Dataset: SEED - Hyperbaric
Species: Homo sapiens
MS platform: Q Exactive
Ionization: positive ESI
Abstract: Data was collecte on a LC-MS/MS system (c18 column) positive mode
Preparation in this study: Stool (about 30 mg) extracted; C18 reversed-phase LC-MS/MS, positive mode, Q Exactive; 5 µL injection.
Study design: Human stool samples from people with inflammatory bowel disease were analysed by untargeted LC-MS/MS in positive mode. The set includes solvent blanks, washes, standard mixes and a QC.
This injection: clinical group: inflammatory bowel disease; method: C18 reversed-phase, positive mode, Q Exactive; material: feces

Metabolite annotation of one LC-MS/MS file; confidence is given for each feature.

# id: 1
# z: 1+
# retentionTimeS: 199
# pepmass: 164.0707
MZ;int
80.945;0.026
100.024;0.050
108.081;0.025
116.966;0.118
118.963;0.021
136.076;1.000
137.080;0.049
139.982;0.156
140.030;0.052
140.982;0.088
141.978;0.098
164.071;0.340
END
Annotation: Composition C9H10NO2+; not identified further. This ion alone may not settle the call.
Peak formulas, by exact mass: 136.076: C8H10NO+ loss of CO; 164.071: precursor

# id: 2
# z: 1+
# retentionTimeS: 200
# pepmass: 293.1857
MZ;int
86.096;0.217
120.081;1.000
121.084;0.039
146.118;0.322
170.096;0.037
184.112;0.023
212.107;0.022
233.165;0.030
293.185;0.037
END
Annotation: C16H25N2O3+; most likely C16H24N2O3 as [M+H]+. No structure assigned.
Peak formulas, by exact mass: 86.096: C5H12N+; 120.081: C8H10N+; 146.118: C7H16NO2+; 293.185: precursor
Structure candidates for C16H24N2O3 [M+H]+, most likely first: 0.46 COC(=O)C(CC(C)C)NC(=O)C(N)Cc1ccccc1; 0.07 COC(=O)C(Cc1ccccc1)NC(=O)C(N)CC(C)C; 0.03 CCC(C)C(NC(=O)C(N)Cc1ccccc1)C(=O)OC (in silico); 0.44 none of these

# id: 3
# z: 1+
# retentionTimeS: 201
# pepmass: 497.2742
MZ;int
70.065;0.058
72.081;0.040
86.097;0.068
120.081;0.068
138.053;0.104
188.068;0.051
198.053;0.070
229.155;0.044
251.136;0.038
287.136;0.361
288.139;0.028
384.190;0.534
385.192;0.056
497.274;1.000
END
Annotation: C25H38N4NaO5+; most likely C25H38N4O5 as [M+Na]+. No structure assigned.
Peak formulas, by exact mass: 70.065: C4H8N+; 72.081: C4H10N+; 86.097: C5H12N+; 120.081: C8H10N+; 138.053: C5H9NNaO2+; 188.068: C9H11NNaO2+; 198.053: C10H9NNaO2+; 229.155: C11H21N2O3+; 251.136: C11H20N2NaO3+; 384.190: C19H27N3NaO4+; 497.274: precursor
Structure candidates for C25H38N4O5 [M+Na]+, most likely first: 0.07 CCC(C)C(NC(=O)C1CCCN1C(=O)C(Cc1ccccc1)NC(=O)C(N)C(C)C)C(=O)O (in silico); 0.06 CC(C)CC(NC(=O)C1CCCN1C(=O)C(Cc1ccccc1)NC(=O)C(N)C(C)C)C(=O)O (in silico); 0.87 none of these

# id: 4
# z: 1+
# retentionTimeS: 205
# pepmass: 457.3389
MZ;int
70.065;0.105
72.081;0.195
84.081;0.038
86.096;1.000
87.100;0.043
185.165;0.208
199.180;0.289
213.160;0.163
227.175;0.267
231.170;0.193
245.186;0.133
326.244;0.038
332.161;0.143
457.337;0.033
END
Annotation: C23H45N4O5+; most likely C23H44N4O5 as [M+H]+. No structure assigned.
Peak formulas, by exact mass: 70.065: C4H8N+; 72.081: C4H10N+; 86.096: C5H12N+; 185.165: C10H21N2O+; 199.180: C11H23N2O+; 213.160: C11H21N2O2+; 227.175: C12H23N2O2+; 231.170: C11H23N2O3+; 245.186: C12H25N2O3+; 457.337: precursor

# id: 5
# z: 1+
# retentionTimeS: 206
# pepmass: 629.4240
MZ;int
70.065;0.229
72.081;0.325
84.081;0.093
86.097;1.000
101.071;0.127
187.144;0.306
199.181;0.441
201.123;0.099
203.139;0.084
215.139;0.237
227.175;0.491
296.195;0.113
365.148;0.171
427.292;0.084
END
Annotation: C30H57N6O8+; most likely C30H56N6O8 as [M+H]+. No structure assigned.
Peak formulas, by exact mass: 70.065: C4H8N+; 72.081: C4H10N+; 84.081: C5H10N+; 86.097: C5H12N+; 101.071: C4H9N2O+; 187.144: C9H19N2O2+; 199.181: C11H23N2O+; 201.123: C9H17N2O3+; 203.139: C9H19N2O3+; 215.139: C10H19N2O3+; 227.175: C12H23N2O2+; 427.292: C21H39N4O5+

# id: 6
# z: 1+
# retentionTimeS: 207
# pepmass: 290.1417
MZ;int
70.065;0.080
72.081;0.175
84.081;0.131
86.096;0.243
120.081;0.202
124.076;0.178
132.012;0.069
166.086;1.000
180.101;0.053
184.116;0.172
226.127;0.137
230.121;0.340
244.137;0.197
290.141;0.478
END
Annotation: C13H24NO4S+; most likely C13H23NO4S as [M+H]+. No structure assigned.
Peak formulas, by exact mass: 70.065: C4H8N+; 72.081: C4H10N+; 84.081: C5H10N+; 86.096: C5H12N+; 120.081: C8H10N+; 124.076: C7H10NO+; 132.012: C4H6NO2S+; 166.086: C9H12NO2+; 180.101: C10H14NO2+; 184.116: C10H18NS+; 226.127: C12H20NOS+ loss of CH2O2 + H2O; 230.121: C11H20NO2S+ loss of C2H4O2; 244.137: C12H22NO2S+ loss of CH2O2; 290.141: precursor

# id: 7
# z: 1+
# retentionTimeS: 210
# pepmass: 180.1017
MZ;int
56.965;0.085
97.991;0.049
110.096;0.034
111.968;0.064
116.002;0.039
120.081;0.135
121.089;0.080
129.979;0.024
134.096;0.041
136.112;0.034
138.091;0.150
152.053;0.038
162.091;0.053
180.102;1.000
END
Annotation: Composition C10H14NO2+; not identified further.
Peak formulas, by exact mass: 110.096: C7H12N+ loss of C3H2O2; 120.081: C8H10N+ loss of C2H4O2; 121.089: C8H11N+•; 134.096: C9H12N+ loss of CH2O2; 136.112: C9H14N+ loss of CO2; 138.091: C8H12NO+ loss of C2H2O; 162.091: C10H12NO+ loss of H2O; 180.102: precursor

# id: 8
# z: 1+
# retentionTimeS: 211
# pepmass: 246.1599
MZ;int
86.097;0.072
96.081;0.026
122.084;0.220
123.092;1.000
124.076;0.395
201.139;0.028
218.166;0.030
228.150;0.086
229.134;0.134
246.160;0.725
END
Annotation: C14H20N3O+; most likely C14H19N3O as [M+H]+. No structure assigned.
Peak formulas, by exact mass: 86.097: C5H12N+; 122.084: C7H10N2+•; 123.092: C7H11N2+; 124.076: C7H10NO+; 228.150: C14H18N3+ loss of H2O; 229.134: C14H17N2O+ loss of NH3; 246.160: precursor

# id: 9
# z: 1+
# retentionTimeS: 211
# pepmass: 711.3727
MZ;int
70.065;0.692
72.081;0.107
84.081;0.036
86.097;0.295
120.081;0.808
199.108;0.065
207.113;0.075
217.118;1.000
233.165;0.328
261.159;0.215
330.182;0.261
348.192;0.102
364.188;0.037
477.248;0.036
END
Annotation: C36H51N6O9+; most likely C36H50N6O9 as [M+H]+. No structure assigned.
Peak formulas, by exact mass: 70.065: C4H8N+; 72.081: C4H10N+; 86.097: C5H12N+; 120.081: C8H10N+; 199.108: C9H15N2O3+; 207.113: C11H15N2O2+; 217.118: C9H17N2O4+; 233.165: C14H21N2O+; 330.182: C18H24N3O3+; 348.192: C18H26N3O4+

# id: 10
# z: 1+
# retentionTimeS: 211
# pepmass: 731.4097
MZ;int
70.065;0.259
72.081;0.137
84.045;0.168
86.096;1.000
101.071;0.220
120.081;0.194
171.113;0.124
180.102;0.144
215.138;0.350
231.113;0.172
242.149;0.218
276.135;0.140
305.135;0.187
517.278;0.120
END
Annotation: C35H55N8O9+; most likely C35H54N8O9 as [M+H]+. No structure assigned.
Peak formulas, by exact mass: 70.065: C4H8N+; 72.081: C4H10N+; 84.045: C4H6NO+; 86.096: C5H12N+; 101.071: C4H9N2O+; 120.081: C8H10N+; 171.113: C8H15N2O2+; 180.102: C10H14NO2+; 215.138: C10H19N2O3+; 231.113: C13H15N2O2+; 242.149: C11H20N3O3+; 276.135: C14H18N3O3+

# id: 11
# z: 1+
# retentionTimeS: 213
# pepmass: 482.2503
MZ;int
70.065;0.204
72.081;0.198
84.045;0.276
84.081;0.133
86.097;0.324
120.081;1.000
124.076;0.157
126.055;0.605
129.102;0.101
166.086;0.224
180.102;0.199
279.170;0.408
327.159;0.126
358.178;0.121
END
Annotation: C23H36N3O8+; most likely C23H35N3O8 as [M+H]+. No structure assigned. Class: Carboxylic acids and derivatives.
Peak formulas, by exact mass: 70.065: C4H8N+; 72.081: C4H10N+; 84.045: C4H6NO+; 84.081: C5H10N+; 86.097: C5H12N+; 120.081: C8H10N+; 124.076: C7H10NO+; 126.055: C6H8NO2+; 129.102: C6H13N2O+; 166.086: C9H12NO2+; 180.102: C10H14NO2+; 279.170: C15H23N2O3+; 327.159: C20H23O4+; 358.178: C21H26O5+•

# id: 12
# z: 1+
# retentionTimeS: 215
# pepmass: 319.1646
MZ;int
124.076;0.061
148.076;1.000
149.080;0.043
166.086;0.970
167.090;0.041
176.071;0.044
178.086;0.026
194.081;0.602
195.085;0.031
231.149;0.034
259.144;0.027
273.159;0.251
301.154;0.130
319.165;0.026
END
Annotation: Composition C17H23N2O4+; not identified further.
Peak formulas, by exact mass: 124.076: C7H10NO+; 148.076: C9H10NO+; 166.086: C9H12NO2+; 176.071: C10H10NO2+; 194.081: C10H12NO3+; 273.159: C16H21N2O2+ loss of CH2O2; 301.154: C17H21N2O3+ loss of H2O; 319.165: precursor
